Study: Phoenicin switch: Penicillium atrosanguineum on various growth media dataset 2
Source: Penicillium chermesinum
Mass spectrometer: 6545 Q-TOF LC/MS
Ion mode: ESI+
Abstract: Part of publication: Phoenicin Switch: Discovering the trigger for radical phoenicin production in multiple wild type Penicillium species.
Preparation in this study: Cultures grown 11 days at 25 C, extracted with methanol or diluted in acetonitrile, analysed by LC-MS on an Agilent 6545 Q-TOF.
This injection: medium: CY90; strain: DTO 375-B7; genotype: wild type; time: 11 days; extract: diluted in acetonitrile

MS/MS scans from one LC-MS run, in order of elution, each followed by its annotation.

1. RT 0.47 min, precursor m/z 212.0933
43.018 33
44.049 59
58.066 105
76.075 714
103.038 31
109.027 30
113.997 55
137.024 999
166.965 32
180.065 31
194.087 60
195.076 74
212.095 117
Likely formula C10H13NO4 ([M+H]+, ion C10H14NO4+). Likely class: Benzene and substituted derivatives.
Assigned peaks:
- 44.049 = C2H6N+ loss of C8H8O4
- 58.066 = C3H8N+ loss of C7H6O4
- 76.075 = C3H10NO+ loss of C7H4O3
- 137.024 = C7H5O3+ loss of C3H9NO
Possible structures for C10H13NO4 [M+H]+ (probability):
- 2,3-dihydroxy-N-(3-hydroxypropyl)benzamide, O=C(NCCCO)c1cccc(O)c1O (0.25)
- 2,5-dihydroxy-N-(3-hydroxypropyl)benzamide, O=C(NCCCO)c1cc(O)ccc1O (in silico) (0.03)
- none of these (0.72)

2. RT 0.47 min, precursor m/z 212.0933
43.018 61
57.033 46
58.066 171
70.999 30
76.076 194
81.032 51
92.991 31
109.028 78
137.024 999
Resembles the [M+H]+ spectrum of methyl 2-[(2,3-dihydroxybenzoyl)amino]-3-hydroxypropanoate (COC(=O)C(CO)NC(=O)c1cccc(O)c1O, m/z 256.0816); the precursor differs by -CO2. (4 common, 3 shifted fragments) Ion C10H14NO4+, neutral C10H13NO4. The formula is firmer than the structure.
Assigned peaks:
- 58.066 = C3H8N+ loss of C7H6O4
- 76.076 = C3H10NO+ loss of C7H4O3
- 81.032 = C5H5O+ loss of C5H9NO3
- 109.028 = C6H5O2+ loss of C4H9NO2
- 137.024 = C7H5O3+ loss of C3H9NO

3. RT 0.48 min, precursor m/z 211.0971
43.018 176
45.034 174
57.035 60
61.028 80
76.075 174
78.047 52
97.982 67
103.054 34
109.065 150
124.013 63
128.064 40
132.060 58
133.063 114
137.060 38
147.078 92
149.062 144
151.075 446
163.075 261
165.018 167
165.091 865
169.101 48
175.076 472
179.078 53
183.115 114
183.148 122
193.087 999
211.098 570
Likely formula C11H14O4 ([M+H]+, ion C11H15O4+).
Assigned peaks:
- 43.018 = C2H3O+ loss of C9H12O3
- 45.034 = C2H5O+ loss of C9H10O3
- 61.028 = C2H5O2+ loss of C9H10O2
- 109.065 = C7H9O+ loss of C4H6O3
- 133.063 = C9H9O+ loss of C2H6O3
- 151.075 = C9H11O2+ loss of C2H4O2
- 163.075 = C10H11O2+ loss of CH4O2
- 165.091 = C10H13O2+ loss of CH2O2
- 175.076 = C11H11O2+ loss of 2 H2O
- 193.087 = C11H13O3+ loss of H2O
- 211.098 = C11H15O4+ (precursor)

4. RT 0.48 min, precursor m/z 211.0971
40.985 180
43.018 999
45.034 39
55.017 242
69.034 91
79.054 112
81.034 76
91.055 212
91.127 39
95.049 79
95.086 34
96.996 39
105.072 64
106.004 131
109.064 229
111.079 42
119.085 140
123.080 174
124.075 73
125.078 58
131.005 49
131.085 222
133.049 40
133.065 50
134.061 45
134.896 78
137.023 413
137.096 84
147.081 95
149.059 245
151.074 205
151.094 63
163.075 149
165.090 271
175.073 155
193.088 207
Likely formula C11H14O4 ([M+H]+, ion C11H15O4+).
Assigned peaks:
- 43.018 = C2H3O+ loss of C9H12O3
- 55.017 = C3H3O+ loss of C8H12O3
- 69.034 = C4H5O+ loss of C7H10O3
- 79.054 = C6H7+ loss of C5H8O4
- 81.034 = C5H5O+ loss of C6H10O3
- 91.055 = C7H7+ loss of C4H8O4
- 95.049 = C6H7O+ loss of C5H8O3
- 109.064 = C7H9O+ loss of C4H6O3
- 111.079 = C7H11O+ loss of C4H4O3
- 119.085 = C9H11+ loss of C2H4O4
- 123.080 = C8H11O+ loss of C3H4O3
- 131.085 = C10H11+ loss of CH4O4
- 133.049 = C5H9O4+ loss of C6H6
- 133.065 = C9H9O+ loss of C2H6O3
- 137.023 = C7H5O3+ loss of C4H10O
- 137.096 = C9H13O+ loss of C2H2O3
- 147.081 = C10H11O+ loss of CH2O2 + H2O
- 149.059 = C9H9O2+ loss of C2H6O2
- 151.074 = C9H11O2+ loss of C2H4O2
- 163.075 = C10H11O2+ loss of CH4O2
- 165.090 = C10H13O2+ loss of CH2O2
- 175.073 = C11H11O2+ loss of 2 H2O
Possible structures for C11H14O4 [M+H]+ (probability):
- CC(=O)C1=COC2OCC3(O)CCC1C23 (0.10)
- none of these (0.90)

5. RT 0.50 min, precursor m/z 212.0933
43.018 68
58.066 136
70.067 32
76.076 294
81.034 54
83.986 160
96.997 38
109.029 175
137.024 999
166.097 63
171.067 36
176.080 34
Likely formula C10H13NO4 ([M+H]+, ion C10H14NO4+). Likely class: Benzene and substituted derivatives.
Assigned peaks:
- 43.018 = C2H3O+ loss of C8H11NO3
- 58.066 = C3H8N+ loss of C7H6O4
- 76.076 = C3H10NO+ loss of C7H4O3
- 81.034 = C5H5O+ loss of C5H9NO3
- 109.029 = C6H5O2+ loss of C4H9NO2
- 137.024 = C7H5O3+ loss of C3H9NO
Possible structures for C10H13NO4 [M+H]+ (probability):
- 2,3-dihydroxy-N-(3-hydroxypropyl)benzamide, O=C(NCCCO)c1cccc(O)c1O (0.25)
- 2,5-dihydroxy-N-(3-hydroxypropyl)benzamide, O=C(NCCCO)c1cc(O)ccc1O (in silico) (0.03)
- none of these (0.72)

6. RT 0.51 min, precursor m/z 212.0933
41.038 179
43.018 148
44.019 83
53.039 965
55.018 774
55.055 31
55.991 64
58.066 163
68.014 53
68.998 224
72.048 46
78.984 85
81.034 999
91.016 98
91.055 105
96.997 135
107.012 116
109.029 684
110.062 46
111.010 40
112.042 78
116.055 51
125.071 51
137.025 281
Likely formula C10H13NO4 ([M+H]+, ion C10H14NO4+). Likely class: Benzene and substituted derivatives.
Assigned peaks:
- 41.038 = C3H5+ loss of C7H9NO4
- 43.018 = C2H3O+ loss of C8H11NO3
- 53.039 = C4H5+ loss of C6H9NO4
- 55.018 = C3H3O+ loss of C7H11NO3
- 58.066 = C3H8N+ loss of C7H6O4
- 68.014 = C3H2NO+ loss of C7H12O3
- 68.998 = C3HO2+ loss of C7H13NO2
- 81.034 = C5H5O+ loss of C5H9NO3
- 91.055 = C7H7+ loss of C3H7NO4
- 109.029 = C6H5O2+ loss of C4H9NO2
- 137.025 = C7H5O3+ loss of C3H9NO
Possible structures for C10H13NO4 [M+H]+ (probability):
- 2,3-dihydroxy-N-(3-hydroxypropyl)benzamide, O=C(NCCCO)c1cccc(O)c1O (0.32)
- 2,5-dihydroxy-N-(2-hydroxypropyl)benzamide, CC(O)CNC(=O)c1cc(O)ccc1O (0.04)
- 2,5-dihydroxy-N-(3-hydroxypropyl)benzamide, O=C(NCCCO)c1cc(O)ccc1O (in silico) (0.04)
- none of these (0.60)

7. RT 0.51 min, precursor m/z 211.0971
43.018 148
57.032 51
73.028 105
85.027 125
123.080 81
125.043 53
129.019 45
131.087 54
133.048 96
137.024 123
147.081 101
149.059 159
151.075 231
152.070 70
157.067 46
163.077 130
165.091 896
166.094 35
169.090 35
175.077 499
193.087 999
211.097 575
Likely formula C11H14O4 ([M+H]+, ion C11H15O4+).
Assigned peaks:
- 43.018 = C2H3O+ loss of C9H12O3
- 57.032 = C3H5O+ loss of C8H10O3
- 73.028 = C3H5O2+ loss of C8H10O2
- 85.027 = C4H5O2+ loss of C7H10O2
- 123.080 = C8H11O+ loss of C3H4O3
- 129.019 = C5H5O4+ loss of C6H10
- 133.048 = C5H9O4+ loss of C6H6
- 137.024 = C7H5O3+ loss of C4H10O
- 147.081 = C10H11O+ loss of CH2O2 + H2O
- 149.059 = C9H9O2+ loss of C2H6O2
- 151.075 = C9H11O2+ loss of C2H4O2
- 163.077 = C10H11O2+ loss of CH4O2
- 165.091 = C10H13O2+ loss of CH2O2
- 175.077 = C11H11O2+ loss of 2 H2O
- 193.087 = C11H13O3+ loss of H2O
- 211.097 = C11H15O4+ (precursor)

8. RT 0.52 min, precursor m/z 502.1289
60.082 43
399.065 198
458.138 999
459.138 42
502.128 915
No annotation.

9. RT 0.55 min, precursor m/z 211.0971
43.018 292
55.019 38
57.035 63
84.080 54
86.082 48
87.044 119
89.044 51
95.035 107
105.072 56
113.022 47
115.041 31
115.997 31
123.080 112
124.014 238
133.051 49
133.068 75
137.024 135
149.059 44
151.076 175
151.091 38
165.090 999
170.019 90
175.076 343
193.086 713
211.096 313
Likely formula C11H14O4 ([M+H]+, ion C11H15O4+).
Assigned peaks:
- 43.018 = C2H3O+ loss of C9H12O3
- 57.035 = C3H5O+ loss of C8H10O3
- 87.044 = C4H7O2+ loss of C7H8O2
- 95.035 = C2H7O4+ loss of C9H8
- 113.022 = C5H5O3+ loss of C6H10O
- 123.080 = C8H11O+ loss of C3H4O3
- 137.024 = C7H5O3+ loss of C4H10O
- 149.059 = C9H9O2+ loss of C2H6O2
- 151.076 = C9H11O2+ loss of C2H4O2
- 165.090 = C10H13O2+ loss of CH2O2
- 175.076 = C11H11O2+ loss of 2 H2O
- 193.086 = C11H13O3+ loss of H2O
- 211.096 = C11H15O4+ (precursor)
Possible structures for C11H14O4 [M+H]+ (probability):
- CC(=O)C1=COC2OCC3(O)CCC1C23 (0.21)
- Bicyclic diol, CC1=CC2=C(CO1)C(=O)C(C)(O)C(O)C2 (0.03)
- none of these (0.76)

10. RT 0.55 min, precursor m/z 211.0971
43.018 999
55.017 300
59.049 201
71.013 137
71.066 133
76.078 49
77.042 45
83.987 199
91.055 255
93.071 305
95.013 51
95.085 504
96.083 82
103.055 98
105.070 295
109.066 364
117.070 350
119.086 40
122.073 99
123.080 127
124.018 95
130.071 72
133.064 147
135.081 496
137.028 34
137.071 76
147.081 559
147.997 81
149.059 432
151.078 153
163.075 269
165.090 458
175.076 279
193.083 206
Likely formula C11H14O4 ([M+H]+, ion C11H15O4+).
Assigned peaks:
- 43.018 = C2H3O+ loss of C9H12O3
- 55.017 = C3H3O+ loss of C8H12O3
- 59.049 = C3H7O+ loss of C8H8O3
- 71.013 = C3H3O2+ loss of C8H12O2
- 91.055 = C7H7+ loss of C4H8O4
- 93.071 = C7H9+ loss of C4H6O4
- 95.013 = C5H3O2+ loss of C6H12O2
- 95.085 = C7H11+ loss of C4H4O4
- 103.055 = C8H7+ loss of C3H8O4
- 105.070 = C8H9+ loss of C3H6O4
- 109.066 = C7H9O+ loss of C4H6O3
- 117.070 = C9H9+ loss of C2H6O4
- 123.080 = C8H11O+ loss of C3H4O3
- 133.064 = C9H9O+ loss of C2H6O3
- 135.081 = C9H11O+ loss of C2H4O3
- 147.081 = C10H11O+ loss of CH2O2 + H2O
- 149.059 = C9H9O2+ loss of C2H6O2
- 163.075 = C10H11O2+ loss of CH4O2
- 165.090 = C10H13O2+ loss of CH2O2
- 175.076 = C11H11O2+ loss of 2 H2O
- 193.083 = C11H13O3+ loss of H2O
Possible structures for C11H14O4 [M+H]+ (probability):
- CC(=O)C1=COC2OCC3(O)CCC1C23 (0.08)
- Nemanecin C, CC1=CC2=CC(=O)C(C)(O)C(O)C2CO1 (0.03)
- none of these (0.89)

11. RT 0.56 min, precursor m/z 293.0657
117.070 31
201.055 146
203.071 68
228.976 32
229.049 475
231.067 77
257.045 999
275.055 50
Likely formula C14H12O7 ([M+H]+, ion C14H13O7+).
Assigned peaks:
- 201.055 = C12H9O3+ loss of C2H4O4
- 203.071 = C12H11O3+ loss of C2H2O4
- 229.049 = C13H9O4+ loss of CH2O2 + H2O
- 231.067 = C13H11O4+ loss of CH2O3
- 257.045 = C14H9O5+ loss of 2 H2O
- 275.055 = C14H11O6+ loss of H2O

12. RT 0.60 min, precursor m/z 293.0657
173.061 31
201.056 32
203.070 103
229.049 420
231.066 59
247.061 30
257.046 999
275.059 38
Likely formula C14H12O7 ([M+H]+, ion C14H13O7+).
Assigned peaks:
- 203.070 = C12H11O3+ loss of C2H2O4
- 229.049 = C13H9O4+ loss of CH2O2 + H2O
- 231.066 = C13H11O4+ loss of CH2O3
- 257.046 = C14H9O5+ loss of 2 H2O

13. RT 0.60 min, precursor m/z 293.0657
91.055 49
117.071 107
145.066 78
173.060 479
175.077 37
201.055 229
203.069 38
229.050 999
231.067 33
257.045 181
Likely formula C14H12O7 ([M+H]+, ion C14H13O7+).
Assigned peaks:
- 91.055 = C7H7+
- 117.071 = C9H9+ loss of C5H4O7
- 145.066 = C10H9O+ loss of C4H4O6
- 173.060 = C11H9O2+ loss of C3H4O5
- 201.055 = C12H9O3+ loss of C2H4O4
- 229.050 = C13H9O4+ loss of CH2O2 + H2O
- 257.045 = C14H9O5+ loss of 2 H2O

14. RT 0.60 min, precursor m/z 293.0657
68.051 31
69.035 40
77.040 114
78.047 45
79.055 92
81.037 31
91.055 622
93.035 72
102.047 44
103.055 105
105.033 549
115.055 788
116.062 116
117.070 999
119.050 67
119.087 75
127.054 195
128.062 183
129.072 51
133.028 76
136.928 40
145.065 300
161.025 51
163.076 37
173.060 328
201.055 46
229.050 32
Likely formula C14H12O7 ([M+H]+, ion C14H13O7+).
Assigned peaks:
- 69.035 = C4H5O+
- 77.040 = C6H5+
- 79.055 = C6H7+
- 91.055 = C7H7+
- 93.035 = C6H5O+
- 103.055 = C8H7+ loss of C6H6O7
- 105.033 = C7H5O+ loss of C7H8O6
- 115.055 = C9H7+ loss of C5H6O7
- 117.070 = C9H9+ loss of C5H4O7
- 119.050 = C8H7O+ loss of C6H6O6
- 127.054 = C10H7+ loss of C4H6O7
- 133.028 = C8H5O2+ loss of C6H8O5
- 145.065 = C10H9O+ loss of C4H4O6
- 173.060 = C11H9O2+ loss of C3H4O5
- 201.055 = C12H9O3+ loss of C2H4O4

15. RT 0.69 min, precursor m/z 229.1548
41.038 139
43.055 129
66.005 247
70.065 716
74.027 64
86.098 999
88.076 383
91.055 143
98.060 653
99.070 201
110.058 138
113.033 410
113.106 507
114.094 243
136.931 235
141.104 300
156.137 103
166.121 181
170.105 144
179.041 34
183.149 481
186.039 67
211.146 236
Likely formula C11H20N2O3 ([M+H]+, ion C11H21N2O3+). Likely class: Carboxylic acids and derivatives.
Assigned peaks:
- 41.038 = C3H5+ loss of C8H16N2O3
- 43.055 = C3H7+ loss of C8H14N2O3
- 70.065 = C4H8N+ loss of C7H13NO3
- 86.098 = C5H12N+ loss of C6H9NO3
- 88.076 = C4H10NO+ loss of C7H11NO2
- 91.055 = C7H7+ loss of C4H14N2O3
- 98.060 = C5H8NO+ loss of C6H13NO2
- 110.058 = C6H8NO+ loss of C5H13NO2
- 113.033 = C4H5N2O2+ loss of C7H16O
- 113.106 = C6H13N2+ loss of C5H8O3
- 156.137 = C9H18NO+ loss of C2H3NO2
- 166.121 = C10H16NO+ loss of CH5NO2
- 183.149 = C10H19N2O+ loss of CH2O2
Possible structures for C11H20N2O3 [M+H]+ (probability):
- CC(C)CC1NC(=O)C(C(C)CO)NC1=O (in silico) (0.08)
- CC(C)CC1NC(=O)C(CCCO)NC1=O (in silico) (0.04)
- 5S-hydroxynorvaline-S-Ile, CCC(C)C1NC(=O)C(CCCO)NC1=O (0.03)
- none of these (0.85)

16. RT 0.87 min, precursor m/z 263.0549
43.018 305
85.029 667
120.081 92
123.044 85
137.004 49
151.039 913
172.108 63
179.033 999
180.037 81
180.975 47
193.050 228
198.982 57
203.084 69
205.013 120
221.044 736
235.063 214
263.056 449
Likely formula C13H10O6 ([M+H]+, ion C13H11O6+).
Assigned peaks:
- 43.018 = C2H3O+
- 85.029 = C4H5O2+ loss of C9H6O4
- 123.044 = C7H7O2+ loss of C6H4O4
- 151.039 = C8H7O3+ loss of C5H4O3
- 179.033 = C9H7O4+ loss of C4H4O2
- 193.050 = C10H9O4+ loss of C3H2O2
- 221.044 = C11H9O5+ loss of C2H2O
- 263.056 = C13H11O6+ (precursor)
Possible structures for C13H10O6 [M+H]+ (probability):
- CC1=CC(=O)C(=Cc2c(O)cc(C)oc2=O)C(=O)O1 (0.34)
- Erubescenschromone A, CC1=CC(=O)C2(COc3cc(O)c(O)cc3C2=O)O1 (0.06)
- none of these (0.60)

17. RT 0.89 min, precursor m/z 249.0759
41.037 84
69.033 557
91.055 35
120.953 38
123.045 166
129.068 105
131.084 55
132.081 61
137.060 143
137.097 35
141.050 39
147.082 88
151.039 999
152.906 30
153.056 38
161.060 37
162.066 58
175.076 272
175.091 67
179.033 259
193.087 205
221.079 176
Tentative composition C13H13O5+.
Assigned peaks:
- 41.037 = C3H5+
- 69.033 = C4H5O+ loss of C9H8O4
- 123.045 = C7H7O2+ loss of C6H6O3
- 129.068 = C10H9+ loss of C3H4O5
- 131.084 = C10H11+ loss of C3H2O5
- 137.060 = C8H9O2+ loss of C5H4O3
- 147.082 = C10H11O+ loss of C3H2O4
- 151.039 = C8H7O3+ loss of C5H6O2
- 175.076 = C11H11O2+ loss of C2H2O3
- 179.033 = C9H7O4+ loss of C4H6O
- 193.087 = C11H13O3+ loss of C2O2
- 221.079 = C12H13O4+ loss of CO

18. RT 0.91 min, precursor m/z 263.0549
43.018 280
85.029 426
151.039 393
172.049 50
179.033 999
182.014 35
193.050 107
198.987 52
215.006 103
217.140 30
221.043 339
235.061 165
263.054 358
Likely formula C13H10O6 ([M+H]+, ion C13H11O6+).
Assigned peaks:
- 43.018 = C2H3O+
- 85.029 = C4H5O2+ loss of C9H6O4
- 151.039 = C8H7O3+ loss of C5H4O3
- 179.033 = C9H7O4+ loss of C4H4O2
- 193.050 = C10H9O4+ loss of C3H2O2
- 221.043 = C11H9O5+ loss of C2H2O
- 235.061 = C12H11O5+ loss of CO
- 263.054 = C13H11O6+ (precursor)
Possible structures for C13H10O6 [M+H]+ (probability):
- CC1=CC(=O)C(=Cc2c(O)cc(C)oc2=O)C(=O)O1 (0.34)
- Erubescenschromone A, CC1=CC(=O)C2(COc3cc(O)c(O)cc3C2=O)O1 (0.06)
- none of these (0.60)
